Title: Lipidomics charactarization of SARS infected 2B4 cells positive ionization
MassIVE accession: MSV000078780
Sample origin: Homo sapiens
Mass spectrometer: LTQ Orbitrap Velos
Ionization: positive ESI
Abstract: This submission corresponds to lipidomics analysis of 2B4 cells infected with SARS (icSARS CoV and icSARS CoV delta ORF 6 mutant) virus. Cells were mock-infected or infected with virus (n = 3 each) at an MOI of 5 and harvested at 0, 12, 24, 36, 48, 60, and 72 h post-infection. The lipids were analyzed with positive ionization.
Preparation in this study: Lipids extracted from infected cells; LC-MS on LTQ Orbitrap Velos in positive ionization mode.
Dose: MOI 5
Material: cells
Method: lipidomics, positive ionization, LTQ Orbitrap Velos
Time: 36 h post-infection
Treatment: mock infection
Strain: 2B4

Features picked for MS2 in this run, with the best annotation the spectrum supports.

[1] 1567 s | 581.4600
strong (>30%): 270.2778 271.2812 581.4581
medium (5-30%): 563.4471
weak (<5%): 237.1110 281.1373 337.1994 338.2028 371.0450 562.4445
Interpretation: No confident match or formula.

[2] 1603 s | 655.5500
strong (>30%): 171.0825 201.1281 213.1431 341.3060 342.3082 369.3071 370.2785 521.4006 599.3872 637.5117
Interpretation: Unassigned.

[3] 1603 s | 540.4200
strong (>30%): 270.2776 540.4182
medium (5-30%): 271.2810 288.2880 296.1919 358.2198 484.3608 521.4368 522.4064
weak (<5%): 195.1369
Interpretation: Unassigned.

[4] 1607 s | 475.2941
strong (>30%): 307.1073 [C16H20O4P+] 363.1693 [C20H28O4P+]
medium (5-30%): 251.0447 [C12H12O4P+] 419.2310 [C24H36O4P+]
weak (<5%): 155.0094 338.2233 345.1432 367.9849 401.2142 475.2885
Interpretation: Likely formula C28H43O4P ([M+H]+, ion C28H44O4P+). Likely class: Organic phosphoric acids and derivatives.
Candidates for C28H43O4P [M+H]+, with the chance of each: bis(2,4-ditert-butylphenyl) hydrogen phosphate, CC(C)(C)c1ccc(OP(=O)(O)Oc2ccc(C(C)(C)C)cc2C(C)(C)C)c(C(C)(C)C)c1 (35%); other (65%)

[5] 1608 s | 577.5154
strong (>30%): 95.0851 [C7H11+] 109.1005 [C8H13+] 577.5159 [C37H69O4+ (precursor)]
medium (5-30%): 97.1007 [C7H13+] 121.1005 [C9H13+] 123.1161 [C9H15+] 135.1160 [C10H15+] 149.1316 [C11H17+] 239.2354 [C16H31O+] 265.2506 [C18H33O+]
Interpretation: The ion is C37H69O4+. Likely class: Glycerolipids.

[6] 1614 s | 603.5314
strong (>30%): 95.0851 [C7H11+] 97.1007 [C7H13+] 109.1006 [C8H13+] 123.1161 [C9H15+] 603.5314 [C39H71O4+ (precursor)]
medium (5-30%): 111.1163 [C8H15+] 121.1005 [C9H13+] 135.1160 [C10H15+] 149.1316 [C11H17+] 265.2509 [C18H33O+]
Interpretation: Likely formula C39H72O5 ([M+H-H2O]+, ion C39H71O4+). Likely class: Glycerolipids.

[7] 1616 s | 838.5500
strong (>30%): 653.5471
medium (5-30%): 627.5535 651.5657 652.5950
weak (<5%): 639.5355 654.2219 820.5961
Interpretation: Unknown.

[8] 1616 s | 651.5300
strong (>30%): 91.0538 [C7H7+] 93.0694 [C7H9+] 95.0851 [C7H11+] 105.0693 [C8H9+] 109.1005 [C8H13+] 117.0692 [C9H9+] 119.0849 [C9H11+] 131.0847 [C10H11+] 145.1002 [C11H13+] 651.5309 [C43H71O4+ (precursor)]
Interpretation: Likely formula C43H72O5 ([M+H-H2O]+, ion C43H71O4+). Likely class: Glycerolipids.

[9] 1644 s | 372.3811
strong (>30%): 316.3195 [C19H42NO2+]
medium (5-30%): 298.3083 [C19H40NO+] 372.3799 [C23H50NO2+ (precursor)]
weak (<5%): 260.1691 317.1040 336.3196 354.2865 356.0818
Interpretation: The ion is C23H50NO2+. Likely class: Organooxygen compounds.

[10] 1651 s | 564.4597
strong (>30%): 270.2777 [C17H36NO+] 564.4591 [C34H62NO5+ (precursor)]
medium (5-30%): 104.1065 [C5H14NO+] 107.0487 [C7H7O+] 321.2043 [C19H29O4+] 546.4493 [C34H60NO4+]
weak (<5%): 108.0520 184.0724 265.1423 382.2562 [C21H36NO5+]
Interpretation: Best formula C34H61NO5 as [M+H]+; not identified further.

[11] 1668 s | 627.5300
strong (>30%): 95.0851 [C7H11+] 341.3028 [C21H41O3+]
medium (5-30%): 91.0538 [C7H7+] 93.0694 [C7H9+] 105.0692 [C8H9+] 109.1005 [C8H13+] 119.0849 [C9H11+] 133.1004 [C10H13+] 203.1783 [C15H23+] 627.5314 [C41H71O4+ (precursor)]
Interpretation: Likely formula C41H72O5 ([M+H-H2O]+, ion C41H71O4+). Likely class: Glycerolipids.

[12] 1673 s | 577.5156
strong (>30%): 95.0851 [C7H11+] 97.1007 [C7H13+] 109.1006 [C8H13+] 577.5164 [C37H69O4+ (precursor)]
medium (5-30%): 111.1163 [C8H15+] 121.1005 [C9H13+] 123.1162 [C9H15+] 135.1161 [C10H15+] 239.2358 [C16H31O+] 265.2513 [C18H33O+]
Interpretation: The ion is C37H69O4+. Likely class: Glycerolipids.

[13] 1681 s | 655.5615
strong (>30%): 91.0537 [C7H7+] 93.0694 [C7H9+] 95.0850 [C7H11+] 97.1006 [C7H13+] 105.0692 [C8H9+] 109.1005 [C8H13+] 119.0848 [C9H11+] 131.0846 [C10H11+] 133.1003 [C10H13+] 655.5620 [C43H75O4+ (precursor)]
Interpretation: Likely formula C43H76O5 ([M+H-H2O]+, ion C43H75O4+). Likely class: Glycerolipids.

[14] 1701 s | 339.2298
strong (>30%): 233.1526 [C15H21O2+] 283.1680 [C19H23O2+] 339.2305 [C23H31O2+ (precursor)]
medium (5-30%): 95.0852 [C7H11+] 133.0641 [C9H9O+] 135.0798 [C9H11O+] 177.0901 [C11H13O2+]
weak (<5%): 97.1008 [C7H13+] 109.1006 [C8H13+] 121.1006 [C9H13+]
Interpretation: The ion is C23H31O2+.

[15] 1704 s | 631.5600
strong (>30%): 93.0695 [C7H9+] 95.0851 [C7H11+] 97.1007 [C7H13+] 107.0850 [C8H11+] 109.1006 [C8H13+] 121.1005 [C9H13+] 123.1162 [C9H15+] 135.1161 [C10H15+] 631.5603 [C41H75O4+ (precursor)]
medium (5-30%): 342.3059
Interpretation: Level 4: C41H75O4+.

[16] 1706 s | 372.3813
strong (>30%): 316.3192 [C19H42NO2+] 372.3813 [C23H50NO2+ (precursor)]
medium (5-30%): 298.3088 [C19H40NO+]
weak (<5%): 106.0856
Interpretation: The ion is C23H50NO2+.

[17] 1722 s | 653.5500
strong (>30%): 91.0538 [C7H7+] 93.0694 [C7H9+] 95.0851 [C7H11+] 105.0693 [C8H9+] 109.1006 [C8H13+] 117.0692 [C9H9+] 119.0849 [C9H11+] 131.0848 [C10H11+] 133.1005 [C10H13+] 145.1002 [C11H13+]
Interpretation: The ion is C43H73O4+. Likely class: Glycerolipids.

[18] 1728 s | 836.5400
strong (>30%): 184.0724 651.5308
medium (5-30%): 91.0538 [C7H7+] 95.0851 [C7H11+] 119.0849 [C9H11+] 131.0847 [C10H11+] 207.9970 341.3030 [C21H41O3+]
weak (<5%): 93.0695 [C7H9+] 109.1007 [C8H13+]
Interpretation: Level 3: PS 40:6 | C46H78NO10P | [M+H]+.

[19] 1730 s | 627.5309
strong (>30%): 95.0851 [C7H11+] 341.3029 [C21H41O3+]
medium (5-30%): 91.0538 [C7H7+] 93.0694 [C7H9+] 105.0693 [C8H9+] 109.1006 [C8H13+] 119.0850 [C9H11+] 133.1003 [C10H13+] 203.1782 [C15H23+] 627.5312 [C41H71O4+ (precursor)]
Interpretation: Likely formula C41H72O5 ([M+H-H2O]+, ion C41H71O4+). Likely class: Glycerolipids.

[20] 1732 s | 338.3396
strong (>30%): 303.3032 [C22H39+] 321.3138 [C22H41O+] 338.3399 [C22H44NO+ (precursor)]
medium (5-30%): 95.0852 [C7H11+] 97.1008 [C7H13+] 109.1007 [C8H13+] 111.1164 [C8H15+] 114.0909 [C6H12NO+] 135.1162 [C10H15+] 149.1318 [C11H17+]
Interpretation: Likely formula C22H43NO ([M+H]+, ion C22H44NO+). Likely class: Fatty Acyls.
